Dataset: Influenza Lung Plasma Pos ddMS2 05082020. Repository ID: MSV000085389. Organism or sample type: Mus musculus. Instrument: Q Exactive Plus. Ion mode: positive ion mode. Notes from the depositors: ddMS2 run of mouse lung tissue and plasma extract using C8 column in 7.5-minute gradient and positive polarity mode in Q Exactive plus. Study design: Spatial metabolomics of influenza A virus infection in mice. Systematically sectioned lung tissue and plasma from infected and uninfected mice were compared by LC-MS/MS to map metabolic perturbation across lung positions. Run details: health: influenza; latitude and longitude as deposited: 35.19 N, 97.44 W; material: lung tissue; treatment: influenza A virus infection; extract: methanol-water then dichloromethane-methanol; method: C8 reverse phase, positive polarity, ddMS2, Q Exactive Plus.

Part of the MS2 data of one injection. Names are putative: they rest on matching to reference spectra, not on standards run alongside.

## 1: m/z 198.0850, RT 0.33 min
very strong [above 70% of base peak]: 198.0854 [C6H13N3NaO3+ precursor]
strong [30-70%]: 153.0637 [C5H10N2NaO2+ (loss of CH3NO)], 138.0528 [C5H9NNaO2+ (loss of CH4N2O)]
medium [10-30%]: 181.0586 [C6H10N2NaO3+ (loss of NH3)], 155.0794 [C5H12N2NaO2+ (loss of HNCO)], 100.1126
weak [below 10%]: 95.0610, 137.0458, 62.0608, 139.0156, 154.1343, 110.0716, 137.0690 [C5H10N2NaO+ (loss of CH3NO2)], 60.0816, 184.0126, 86.0970, 154.0307, 72.0816
Which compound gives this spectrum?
Level 3: C6H13N3O3 | [M+Na]+ | Citrulline or isomer | C(N)(=O)NCCCC(N)C(=O)O

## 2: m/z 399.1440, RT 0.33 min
very strong [above 70% of base peak]: 250.0936 [C10H12N5O3+ (piece *CC1OC(n2cnc3c(N)ncnc32)C(O)C1O)], 136.0620 [C5H6N5+ protonated adenine], 97.0289 [C5H5O2+]
strong [30-70%]: 102.0555 [C4H8NO2+ (piece *CCC(N)C(=O)O)]
medium [10-30%]: 298.0969 [C11H16N5O3S+], 180.9044, 56.0503 [C3H6N+], 164.9302
weak [below 10%]: 300.8633, 264.0898, 252.0778, 69.0342 [C4H5O+], 74.0606 [C3H8NO+], 74.0244 [C2H4NO2+], 61.0114 [C2H5S+], 96.9222, 207.0148
Identity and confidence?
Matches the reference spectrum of S-adenosyl-L-methionine. Formula C15H23N6O5S, ion [M]+, structure C(C1OC(n2cnc3c(N)ncnc32)C(O)C1O)[S+](C)CCC(N)C(=O)O.

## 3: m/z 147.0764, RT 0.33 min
very strong [above 70% of base peak]: 84.0450 [C4H6NO+ (loss of CH5NO2)]
strong [30-70%]: 130.0502 [C5H8NO3+ (loss of NH3)]
medium [10-30%]: 84.0814
weak [below 10%]: 130.0865, 101.0715 [C4H9N2O+ (loss of CH2O2)], 102.0556 [C4H8NO2+ (loss of CH3NO)]
Best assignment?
C5H10N2O3, seen as [M+H]+. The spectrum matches Glutamine, N=C(O)CCC(N)C(=O)O (MSI level 2).

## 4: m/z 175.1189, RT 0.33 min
very strong [above 70% of base peak]: 70.0658 [C4H8N+]
strong [30-70%]: 175.1192 [C6H15N4O2+ precursor], 60.0564, 116.0710 [C5H10NO2+ (piece *CCCC(N)C(=O)O)]
medium [10-30%]: 130.0977 [C5H12N3O+ (loss of CH3NO)], 158.0927 [C6H12N3O2+ (loss of NH3)]
weak [below 10%]: 112.0871 [C5H10N3+ (loss of CH5NO2)], 72.0815 [C4H10N+]
What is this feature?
Level 2: Arginine | C6H14N4O2 | [M+H]+ | N=C(N)NCCCC(N)C(=O)O

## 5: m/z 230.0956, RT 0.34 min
very strong [above 70% of base peak]: 127.0328 [C5H7N2S+]
strong [30-70%]: 186.1063 [C8H16N3S+ (loss of CO2)]
medium [10-30%]: 60.0816 [C3H10N+ protonated trimethylamine], 230.0960 [C9H16N3O2S+ precursor], 169.9861
weak [below 10%]: 69.0580, 118.0866, 100.0220 [C4H6NS+], 68.0502 [C4H6N+]
What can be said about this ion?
Putatively Ergothioneine (C9H15N3O2S, [M+H]+): C[N+](C)(C)C(Cc1c[nH]c(=S)[nH]1)C(=O)[O-]

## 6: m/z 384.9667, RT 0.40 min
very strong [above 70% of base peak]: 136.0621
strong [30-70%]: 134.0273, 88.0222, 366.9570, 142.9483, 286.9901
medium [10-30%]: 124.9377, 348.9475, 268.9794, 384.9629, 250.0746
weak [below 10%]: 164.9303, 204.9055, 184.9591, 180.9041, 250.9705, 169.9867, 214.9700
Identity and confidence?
No annotation.

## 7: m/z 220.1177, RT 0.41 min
very strong [above 70% of base peak]: 90.0556 [C3H8NO2+]
strong [30-70%]: 220.1183 [C9H18NO5+ precursor], 202.1077 [C9H16NO4+ (loss of H2O)]
medium [10-30%]: 184.0971 [C9H14NO3+ (loss of 2 H2O)], 124.0760 [C7H10NO+ (loss of C2H8O4)], 116.0346 [C4H6NO3+ (piece *C(=O)NCCC(=O)O)], 98.0241 [C4H4NO2+], 85.0654 [C5H9O+], 72.0452 [C3H6NO+]
weak [below 10%]: 95.0497 [C6H7O+], 103.0759 [C5H11O2+ (piece *C(O)C(C)(C)CO)], 70.0295 [C3H4NO+], 177.0610, 57.0708 [C4H9+], 142.0867 [C7H12NO2+ (loss of C2H6O3)], 59.0500 [C3H7O+], 67.0551 [C5H7+], 84.0450, 69.0706 [C5H9+]
Best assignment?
[M+H]+, C9H17NO5, C(CNC(=O)C(O)C(C)(C)CO)C(=O)O, pantothenic acid [level 2]

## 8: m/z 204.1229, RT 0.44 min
very strong [above 70% of base peak]: 85.0290 [C4H5O2+]
strong [30-70%]: 204.1233 [C9H18NO4+ precursor]
medium [10-30%]: 60.0816 [C3H10N+], 145.0498 [C6H9O4+ (loss of C3H9N)]
What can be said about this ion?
Ion formula C9H18NO4+; adduct and structure open. (p = 1.00)

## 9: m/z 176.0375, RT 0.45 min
very strong [above 70% of base peak]: 84.0450 [C4H6NO+ (loss of C2H4O2S)], 130.0324 [C5H8NOS+ (loss of CH2O2)], 176.0379 [C6H10NO3S+ precursor]
strong [30-70%]: 70.0658 [C4H8N+], 159.0766, 112.0220 [C5H6NS+ (loss of CH2O2 + H2O)], 86.0065 [C3H4NS+ (loss of C3H6O3)], 113.0714
medium [10-30%]: 58.9958 [C2H3S+], 148.0428 [C5H10NO2S+ (loss of CO)], 105.0010 [C3H5O2S+ (loss of C3H5NO)], 86.9905 [C3H3OS+ (loss of C3H7NO2)], 130.0490, 130.0866
weak [below 10%]: 102.0378 [C4H8NS+ (loss of C2H2O3)], 115.0871, 72.0452 [C3H6NO+], 88.0399 [C3H6NO2+ (loss of C3H4OS)], 158.0272 [C6H8NO2S+ (loss of H2O)], 116.0710 [C5H10NO2+ (loss of COS)], 132.0116 [C4H6NO2S+ (loss of C2H4O)], 114.0554 [C5H8NO2+ (loss of CH2OS)], 131.0165 [C5H7O2S+ (loss of CH3NO)], 85.0113 [C4H5S+ (loss of C2H5NO3)], 134.0451, 85.0291 [C4H5O2+ (loss of C2H5NOS)], 71.0692
Which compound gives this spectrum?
Ion formula C6H10NO3S+; adduct and structure open. (p = 0.99)

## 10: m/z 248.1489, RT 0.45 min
very strong [above 70% of base peak]: 85.0290 [C4H5O2+]
strong [30-70%]: 248.1494 [C11H22NO5+ precursor]
medium [10-30%]: 60.0816 [C3H10N+], 103.0395 [C4H7O3+]
weak [below 10%]: 189.0762 [C8H13O5+ (loss of C3H9N)]
Best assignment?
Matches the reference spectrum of CAR 4:0;O: C11H21NO5, ion [M+H]+.

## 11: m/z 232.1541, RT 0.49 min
very strong [above 70% of base peak]: 85.0290 [C4H5O2+]
strong [30-70%]: 232.1544 [C11H22NO4+ precursor]
medium [10-30%]: 208.8882, 188.9249
weak [below 10%]: 173.0809 [C8H13O4+ (loss of C3H9N)], 60.0816 [C3H10N+], 170.9142, 193.9308
What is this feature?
Level 3: CAR 4:0 | C11H21NO4 | [M+H]+.

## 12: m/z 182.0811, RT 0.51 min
very strong [above 70% of base peak]: 136.0759 [C8H10NO+ (loss of CH2O2)]
strong [30-70%]: 123.0444 [C7H7O2+ (loss of C2H5NO)], 165.0548 [C9H9O3+ (loss of NH3)], 119.0495 [C8H7O+ (loss of CH5NO2)], 159.0134
medium [10-30%]: 91.0548 [C7H7+ (loss of C2H5NO3)], 147.0443 [C9H7O2+ (loss of H2O + NH3)]
weak [below 10%]: 130.9822, 95.0497 [C6H7O+ (loss of C3H5NO2)], 116.9665, 182.0816 [C9H12NO3+ precursor], 144.9978
What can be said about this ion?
Ion formula C9H12NO3+; adduct and structure open. Likely class: Carboxylic acids and derivatives. (p = 1.00)
